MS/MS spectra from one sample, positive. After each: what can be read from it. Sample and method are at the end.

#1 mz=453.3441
strong (>30%): 435.3334 [C24H43N4O3+ loss of H2O] 453.3440 [C24H45N4O4+ precursor]
medium (5-30%): 100.1121 [C6H14N+] 182.1541 [C11H20NO+] 209.1651 [C12H21N2O+] 210.1490 [C12H20NO2+] 226.1917 [C12H24N3O+] 326.2803 [C18H36N3O2+] 336.2282 [C18H30N3O3+]
weak (<5%): 139.0867 [C7H11N2O+]
Result: Ion formula C24H45N4O4+; adduct and structure open. (p = 1.00). Retention 279 s.

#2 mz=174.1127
strong (>30%): 112.1123 [C7H14N+ loss of CH2O3] 130.1229 [C7H16NO+ loss of CO2] 174.1129 [C8H16NO3+ precursor]
weak (<5%): 84.0810 [C5H10N+ loss of C3H6O3] 95.0857 [C7H11+ loss of CH5NO3]
Result: Ion formula C8H16NO3+; adduct and structure open. Possibly formed in the source. (p = 1.00). Retention 283 s.

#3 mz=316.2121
strong (>30%): 81.0701 [C6H9+] 99.0442 [C5H7O2+] 99.0805 [C6H11O+] 228.1961 [C13H26NO2+ loss of C3H4O3] 316.2131 [C16H30NO5+ precursor]
medium (5-30%): 130.0864 [C6H12NO2+] 159.0919 170.0603 257.1385 [C13H21O5+ loss of C3H9N] 299.2693
Result: Ion formula C16H30NO5+; adduct and structure open. (p = 0.99). Retention 283 s.

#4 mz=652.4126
strong (>30%): 89.0599 [C4H9O2+] 133.0860 [C6H13O3+]
medium (5-30%): 87.0443 [C4H7O2+] 177.1124 [C8H17O4+]
weak (<5%): 131.0704 [C6H11O3+] 175.0965 [C8H15O4+] 635.3856 [C28H59O15+ loss of NH3]
Result: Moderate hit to HO-PEG14-OH, C(COCCOCCOCCOCCO)OCCOCCOCCOCCOCCOCCOCCOCCOCCO; C28H58O15 as [M+NH4]+. The formula is firmer than the structure. Retention 284 s.

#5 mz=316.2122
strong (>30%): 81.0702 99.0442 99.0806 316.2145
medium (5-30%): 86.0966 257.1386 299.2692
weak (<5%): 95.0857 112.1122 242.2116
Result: Not annotated. Retention 289 s.

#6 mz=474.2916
strong (>30%): 87.0442 [C4H7O2+] 89.0598 [C4H9O2+] 99.0441 [C5H7O2+] 131.0704 [C6H11O3+]
medium (5-30%): 117.0547 [C5H9O3+] 133.0860 [C6H13O3+] 161.0810 [C7H13O4+] 175.0966 [C8H15O4+] 177.1124 [C8H17O4+]
weak (<5%): 457.2649 [C20H41O11+ loss of NH3]
Result: C20H44NO11+; most likely C20H40O11 as [M+NH4]+. No structure assigned. (p = 0.98). Retention 293 s.
Candidates for C20H40O11 [M+NH4]+, with the chance of each: COC(=O)CCOCCOCCOCCOCCOCCOCCOCCOCCO 45%; not listed 55%

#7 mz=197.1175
strong (>30%): 107.0855 [C8H11+ loss of C3H6O3] 133.1012 [C10H13+ loss of CH2O2 + H2O] 135.1168 [C10H15+ loss of CH2O3] 179.1067 [C11H15O2+ loss of H2O] 197.1172 [C11H17O3+ precursor]
medium (5-30%): 93.0699 [C7H9+] 105.0699 [C8H9+ loss of C3H8O3] 151.1118 [C10H15O+ loss of CH2O2] 161.0962 [C11H13O+ loss of 2 H2O]
weak (<5%): 121.0648 [C8H9O+ loss of C3H8O2]
Result: C11H16O3, seen as [M+H]+. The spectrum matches Loliolide, CC1(C)CC(O)CC2(C)OC(=O)C=C12 (MSI level 2). Retention 295 s.

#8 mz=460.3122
strong (>30%): 89.0599 [C4H9O2+] 99.0806 [C6H11O+] 133.0860 [C6H13O3+] 143.1069 [C8H15O2+]
medium (5-30%): 81.0701 [C6H9+] 86.0966 87.0442 [C4H7O2+] 177.1125 [C8H17O4+] 187.1330 [C10H19O3+] 443.2856 [C20H43O10+ loss of NH3]
Result: C20H46NO10+; most likely C20H42O10 as [M+NH4]+. No structure assigned. Likely class: Organooxygen compounds. (p = 0.97). Retention 296 s.

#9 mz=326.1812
strong (>30%): 99.0441 [C5H7O2+] 117.0547 [C5H9O3+]
medium (5-30%): 87.0442 [C4H7O2+] 131.0704 [C6H11O3+]
weak (<5%): 161.0810 277.1282 [C12H21O7+ loss of CH7NO]
Result: C13H28NO8+; most likely C13H24O8 as [M+NH4]+. No structure assigned. (p = 0.98). Retention 297 s.
Candidates for C13H24O8 [M+NH4]+, with the chance of each: COC(=O)CCOCCOCCOCCOCCC(=O)O 26%; COC(=O)CCOCCOCCOCCOCC(=O)OC 16%; not listed 58%

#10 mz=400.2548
strong (>30%): 89.0598 [C4H9O2+] 101.0598 [C5H9O2+] 133.0860 [C6H13O3+]
medium (5-30%): 87.0442 [C4H7O2+] 113.0598 [C6H9O2+] 177.1124 [C8H17O4+] 351.2019 [C16H31O8+ loss of CH7NO]
weak (<5%): 86.0966 131.0705 383.2270
Result: C17H38NO9+; most likely C17H34O9 as [M+NH4]+. No structure assigned. (p = 0.98). Retention 297 s.

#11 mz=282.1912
strong (>30%): 89.0598 [C4H9O2+] 115.0755 [C6H11O2+] 133.0860 [C6H13O3+] 233.1386 [C11H21O5+ loss of CH7NO]
medium (5-30%): 127.0755 [C7H11O2+]
weak (<5%): 265.1651
Result: Ion formula C12H28NO6+; adduct and structure open. (p = 1.00). Retention 298 s.

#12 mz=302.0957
strong (>30%): 270.0696 [C14H12N3OS+ loss of CH4O] 302.0956 [C15H16N3O2S+ precursor]
medium (5-30%): 117.0573 [C8H7N+•] 125.0169 [C5H5N2S+] 153.0118 [C6H5N2OS+] 185.0381 [C7H9N2O2S+] 228.0592 [C12H10N3S+ loss of C3H6O2]
weak (<5%): 143.0275
Result: C15H16N3O2S+; most likely C15H15N3O2S as [M+H]+. No structure assigned. (p = 0.96). Retention 301 s.

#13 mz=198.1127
strong (>30%): 124.0758 [C7H10NO+ loss of C3H6O2] 198.1128 [C10H16NO3+ precursor]
medium (5-30%): 138.0914 [C8H12NO+ loss of C2H4O2] 166.0864 [C9H12NO2+ loss of CH4O]
weak (<5%): 138.0549 152.1071 [C9H14NO+ loss of CH2O2] 180.1127 180.1372
Result: C10H16NO3+; most likely C10H15NO3 as [M+H]+. No structure assigned. (p = 0.72). Retention 302 s.

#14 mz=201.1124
strong (>30%): 111.0442 [C6H7O2+ loss of C4H10O2] 115.0755 [C6H11O2+ loss of C4H6O2] 129.0547 [C6H9O3+ loss of C4H8O] 201.1124 [C10H17O4+ precursor]
medium (5-30%): 83.0494 [C5H7O+] 97.0649 [C6H9O+] 141.0912 [C8H13O2+ loss of C2H4O2] 143.0705 [C7H11O3+ loss of C3H6O] 161.0811 [C7H13O4+ loss of C3H4] 169.0862 [C9H13O3+ loss of CH4O]
Result: Ion formula C10H17O4+; adduct and structure open. (p = 1.00). Retention 303 s.

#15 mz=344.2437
strong (>30%): 85.0287 [C4H5O2+] 99.0442 [C5H7O2+] 344.2484
medium (5-30%): 81.0702 [C6H9+] 123.1170 [C9H15+] 147.1171 [C11H15+] 157.0499 [C7H9O4+] 165.1277 [C11H17O+] 267.1631 309.1378
Result: acylcarnitine; CAR 11:1;O; C18H33NO5; [M+H]+. Retention 303 s.

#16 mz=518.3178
strong (>30%): 87.0442 [C4H7O2+] 89.0598 [C4H9O2+] 99.0441 [C5H7O2+] 131.0704 [C6H11O3+] 133.0860 [C6H13O3+]
medium (5-30%): 117.0547 [C5H9O3+] 161.0810 [C7H13O4+] 175.0966 [C8H15O4+] 177.1123 [C8H17O4+]
weak (<5%): 501.2911
Result: C22H48NO12+; most likely C22H44O12 as [M+NH4]+. No structure assigned. (p = 0.99). Retention 303 s.
Candidates for C22H44O12 [M+NH4]+, with the chance of each: COC(=O)CCOCCOCCOCCOCCOCCOCCOCCOCCOCCO 47%; COCCOCCOCCOCCOCCOCCOCCOCCOCCOCCC(=O)O 4%; not listed 49%

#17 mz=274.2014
strong (>30%): 99.0442 [C5H7O2+]
medium (5-30%): 113.0598 [C6H9O2+] 215.1282 [C11H19O4+ loss of C3H9N] 274.2032 [C14H28NO4+ precursor]
weak (<5%): 146.0966 [C10H12N+]
Result: Ion formula C14H28NO4+; adduct and structure open. (p = 0.96). Retention 304 s.

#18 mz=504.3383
strong (>30%): 89.0599 [C4H9O2+] 99.0806 [C6H11O+] 133.0861 [C6H13O3+] 143.1069 [C8H15O2+]
medium (5-30%): 81.0701 [C6H9+] 87.0442 [C4H7O2+] 99.0442 [C5H7O2+] 177.1125 [C8H17O4+] 187.1331 [C10H19O3+] 487.3120 [C22H47O11+ loss of NH3]
Result: C22H50NO11+; most likely C22H46O11 as [M+NH4]+. No structure assigned. Likely class: Organooxygen compounds. (p = 0.99). Retention 306 s.

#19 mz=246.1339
strong (>30%): 115.0392 [C5H7O3+] 154.0865 [C8H12NO2+ loss of C3H8O3] 186.1129 [C9H16NO3+ loss of C2H4O2]
medium (5-30%): 87.0443 [C4H7O2+] 100.0395 [C4H6NO2+] 132.1021 [C6H14NO2+] 175.0359 186.1315 214.1076 [C10H16NO4+ loss of CH4O]
weak (<5%): 116.0530
Result: C11H20NO5+; most likely C11H19NO5 as [M+H]+. No structure assigned. (p = 0.94). Retention 309 s.

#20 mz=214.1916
strong (>30%): 214.1915 [C11H24N3O+ precursor]
medium (5-30%): 85.0762 [C4H9N2+] 154.1592 [C10H20N+ loss of CH4N2O] 196.1810 [C11H22N3+ loss of H2O]
weak (<5%): 95.0856 [C7H11+] 112.0869 [C5H10N3+] 152.1435 [C10H18N+ loss of CH6N2O] 155.1432 [C10H19O+ loss of CH5N3] 167.1544 [C10H19N2+ loss of CH5NO] 179.1544 [C11H19N2+ loss of H2O + NH3]
Result: C11H24N3O+; most likely C11H23N3O as [M+H]+. No structure assigned. (p = 0.87). Retention 310 s.

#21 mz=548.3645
strong (>30%): 89.0599 [C4H9O2+] 99.0806 [C6H11O+] 133.0861 [C6H13O3+]
medium (5-30%): 81.0701 [C6H9+] 87.0442 [C4H7O2+] 99.0442 [C5H7O2+] 143.1069 [C8H15O2+] 177.1125 [C8H17O4+] 187.1330 [C10H19O3+] 531.3383 [C24H51O12+ loss of NH3]
Result: C24H54NO12+; most likely C24H50O12 as [M+NH4]+. No structure assigned. (p = 0.99). Retention 315 s.

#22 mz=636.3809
strong (>30%): 86.0966 89.0599 [C4H9O2+] 117.0548 [C5H9O3+]
medium (5-30%): 84.0447 84.0810 116.0708 120.0810 129.1024 133.0861 [C6H13O3+] 161.0812 [C7H13O4+]
Result: Ion formula C27H58NO15+; adduct and structure open. Likely class: Carboxylic acids and derivatives. (p = 0.98). Retention 315 s.

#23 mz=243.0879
strong (>30%): 243.0878 [C12H11N4O2+ precursor]
medium (5-30%): 172.0871 [C10H10N3+ loss of C2HNO2] 216.0770 [C11H10N3O2+ loss of HCN]
weak (<5%): 165.0915 174.1027 183.1025 190.0975 198.0661 [C11H8N3O+ loss of CH3NO] 200.0820 [C11H10N3O+ loss of HNCO] 218.0929
Result: lumichrome, C12H10N4O2, [M+H]+, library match (level 2). SMILES Cc1cc2nc3[nH]c(=O)[nH]c(=O)c3nc2cc1C. Retention 316 s.

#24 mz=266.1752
strong (>30%): 121.0649 [C8H9O+] 199.1119 [C14H15O+ loss of CH9NO2]
medium (5-30%): 81.0701 [C6H9+] 99.0442 [C5H7O2+] 141.0910 [C8H13O2+] 217.1227 [C14H17O2+ loss of CH7NO] 249.1488 [C15H21O3+ loss of NH3] 266.1763 [C15H24NO3+ precursor]
weak (<5%): 171.0807 173.0960
Result: Ion formula C15H24NO3+; adduct and structure open. (p = 1.00). Retention 317 s.

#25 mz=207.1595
strong (>30%): 89.0599 [C4H9O2+ from *CCOCCO]
medium (5-30%): 83.0858 [C6H11+] 101.0962 [C6H13O+ from *CCOCCCC] 133.0861 [C6H13O3+ from *CCOCCOCCO] 146.0602 147.0637 151.0967 [C6H15O4+ from *OCCOCCOCCO]
weak (<5%): 107.0704 145.1224
Result: Triethylene glycol monobutyl ether, CCCCOCCOCCOCCO; C10H22O4, [M+H]+. No standard was run. Likely class: Organooxygen compounds. (p = 0.97). Retention 319 s.
Candidates for C10H22O4 [M+H]+, with the chance of each: Triethylene glycol monobutyl ether, CCCCOCCOCCOCCO 97%; not listed 3%

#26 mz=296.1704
strong (>30%): 101.0599 [C5H9O2+] 117.0547 [C5H9O3+]
medium (5-30%): 161.0811 [C7H13O4+]
Result: C12H26NO7+; most likely C12H22O7 as [M+NH4]+. No structure assigned. (p = 0.94). Retention 320 s.

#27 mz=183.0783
strong (>30%): 98.9842 [H4O4P+ loss of C6H12] 127.0155 [C2H8O4P+ loss of C4H8]
medium (5-30%): 155.0468 [C4H12O4P+ loss of C2H4]
Result: Triethyl phosphate, CCOP(=O)(OCC)OCC; C6H15O4P, [M+H]+. No standard was run. (p = 0.98). Retention 321 s.
Candidates for C6H15O4P [M+H]+, with the chance of each: Triethyl phosphate, CCOP(=O)(OCC)OCC 98%; not listed 2%

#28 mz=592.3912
strong (>30%): 89.0599 [C4H9O2+] 99.0806 [C6H11O+] 133.0860 [C6H13O3+]
medium (5-30%): 81.0701 [C6H9+] 87.0442 [C4H7O2+] 143.1068 [C8H15O2+] 177.1124 [C8H17O4+] 187.1331 [C10H19O3+] 239.1495 [C10H23O6+] 575.3647 [C26H55O13+ loss of NH3]
Result: Ion formula C26H58NO13+; adduct and structure open. (p = 0.99). Retention 322 s.

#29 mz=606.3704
strong (>30%): 87.0443 [C4H7O2+] 89.0599 [C4H9O2+] 99.0442 [C5H7O2+] 131.0704 [C6H11O3+] 133.0861 [C6H13O3+]
medium (5-30%): 84.0810 86.0966 117.0548 [C5H9O3+] 129.1024 175.0970 [C8H15O4+]
Result: Ion formula C26H56NO14+; adduct and structure open. (p = 0.99). Retention 323 s.

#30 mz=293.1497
strong (>30%): 105.0699 [C8H9+] 120.0808 [C8H10N+] 204.1021 [C12H14NO2+ loss of C3H7NO2]
medium (5-30%): 86.0965 [C5H12N+] 112.0394 [C5H6NO2+] 140.0343 [C6H6NO3+] 146.1176 [C7H16NO2+] 172.0605 [C7H10NO4+] 188.9869
weak (<5%): 122.0964
Result: Ion formula probably C15H21N2O4+. (p = 0.55). Retention 323 s.

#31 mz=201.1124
strong (>30%): 123.0804 [C8H11O+ loss of C2H6O3] 151.0754 [C9H11O2+ loss of CH6O2]
medium (5-30%): 81.0700 [C6H9+] 95.0855 [C7H11+] 133.0648 [C9H9O+ loss of CH8O3] 141.0910 [C8H13O2+ loss of C2H4O2] 155.1066 [C9H15O2+ loss of CH2O2] 169.0860 [C9H13O3+ loss of CH4O]
weak (<5%): 97.0648 [C6H9O+] 109.0648 [C7H9O+ loss of C3H8O3]
Result: Ion formula C10H17O4+; adduct and structure open. Possibly formed in the source. (p = 1.00). Retention 324 s.

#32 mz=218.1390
strong (>30%): 151.0755 [C9H11O2+ loss of CH9NO2]
medium (5-30%): 95.0856 [C7H11+] 123.0805 [C8H11O+ loss of C2H9NO3] 155.1068 [C9H15O2+ loss of CH5NO2] 169.0861 [C9H13O3+ loss of CH7NO] 183.1017 [C10H15O3+ loss of H2O + NH3] 187.0966 [C9H15O4+ loss of CH5N] 201.1122 [C10H17O4+ loss of NH3]
weak (<5%): 141.0911 186.0550
Result: Ion formula C10H20NO4+; adduct and structure open. (p = 1.00). Retention 326 s.

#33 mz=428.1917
strong (>30%): 117.0547 [C5H9O3+] 315.1227 [C18H19O5+] 333.1336 [C18H21O6+ loss of C2H9NO3] 347.1493 [C19H23O6+ loss of CH7NO3] 361.1287 [C19H21O7+ loss of CH9NO2] 365.1612 [C19H25O7+ loss of CH5NO2] 375.1435 [C20H23O7+ loss of 2 H2O + NH3] 379.1395 [C19H23O8+ loss of CH7NO] 393.1548 [C20H25O8+ loss of H2O + NH3] 411.1670 [C20H27O9+ loss of NH3]
Result: Ion formula C20H30NO9+; adduct and structure open. (p = 0.91). Retention 328 s.

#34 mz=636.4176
strong (>30%): 89.0599 [C4H9O2+] 133.0861 [C6H13O3+]
medium (5-30%): 81.0701 [C6H9+] 87.0443 [C4H7O2+] 99.0806 [C6H11O+] 143.1069 [C8H15O2+] 177.1124 [C8H17O4+] 187.1330 [C10H19O3+] 283.1752 [C12H27O7+] 619.3911 [C28H59O14+ loss of NH3]
Result: C28H62NO14+; most likely C28H58O14 as [M+NH4]+. No structure assigned. (p = 0.99). Retention 330 s.

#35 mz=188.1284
strong (>30%): 88.1122 [C5H14N+] 114.0915 [C6H12NO+ loss of C3H6O2] 174.1127 [C8H16NO3+ loss of CH2] 188.1284 [C9H18NO3+ precursor]
medium (5-30%): 101.0234 [C4H5O3+ loss of C5H13N] 119.0341 128.0708 [C6H10NO2+ loss of C3H8O] 142.1591 146.0811 [C6H12NO3+ loss of C3H6] 156.1021 [C8H14NO2+ loss of CH4O]
Result: C9H18NO3+; most likely C9H17NO3 as [M+H]+. No structure assigned. (p = 0.92). Retention 330 s.
Candidates for C9H17NO3 [M+H]+, with the chance of each: methyl 3-(3-methylbutylamino)-3-oxopropanoate, COC(=O)CC(=O)NCCC(C)C 11%; not listed 89%

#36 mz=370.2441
strong (>30%): 89.0599 [C4H9O2+] 115.0755 [C6H11O2+] 127.0755 [C7H11O2+] 133.0860 [C6H13O3+] 321.1910 [C15H29O7+ loss of CH7NO]
medium (5-30%): 83.0494 [C5H7O+] 101.0599 [C5H9O2+] 177.1123 [C8H17O4+] 221.1386 [C10H21O5+]
weak (<5%): 145.0861
Result: C16H36NO8+; most likely C16H32O8 as [M+NH4]+. No structure assigned. (p = 0.99). Retention 330 s.

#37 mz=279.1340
strong (>30%): 105.0700 [C8H9+] 148.0759 [C9H10NO+] 190.0865 [C11H12NO2+ loss of C3H7NO2] 219.1139 [C12H15N2O2+ loss of C2H4O2]
medium (5-30%): 87.0443 [C4H7O2+] 90.0551 [C3H8NO2+] 122.0965 [C8H12N+] 208.0973 [C11H14NO3+ loss of C3H5NO] 247.1100 279.1311 [C14H19N2O4+ precursor]
Result: C14H19N2O4+; most likely C14H18N2O4 as [M+H]+. No structure assigned. Likely class: Carboxylic acids and derivatives. (p = 0.98). Retention 332 s.

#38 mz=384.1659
strong (>30%): 117.0548 [C5H9O3+] 127.0755 [C7H11O2+] 289.1073 [C16H17O5+ loss of C2H9NO3] 321.1333 [C17H21O6+ loss of CH5NO2] 331.1545 335.1126 [C17H19O7+ loss of CH7NO] 349.1280 [C18H21O7+ loss of H2O + NH3] 349.1656 352.1404 [C17H22NO7+ loss of CH4O] 367.1389 [C18H23O8+ loss of NH3]
Result: Ion formula C18H26NO8+; adduct and structure open. (p = 0.99). Retention 332 s.

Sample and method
Source given for the study: environmental samples
Instrument: Q Exactive
Setting: coral reef, Moorea
Material: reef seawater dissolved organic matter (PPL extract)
Extract: solid-phase extraction (PPL)
Study: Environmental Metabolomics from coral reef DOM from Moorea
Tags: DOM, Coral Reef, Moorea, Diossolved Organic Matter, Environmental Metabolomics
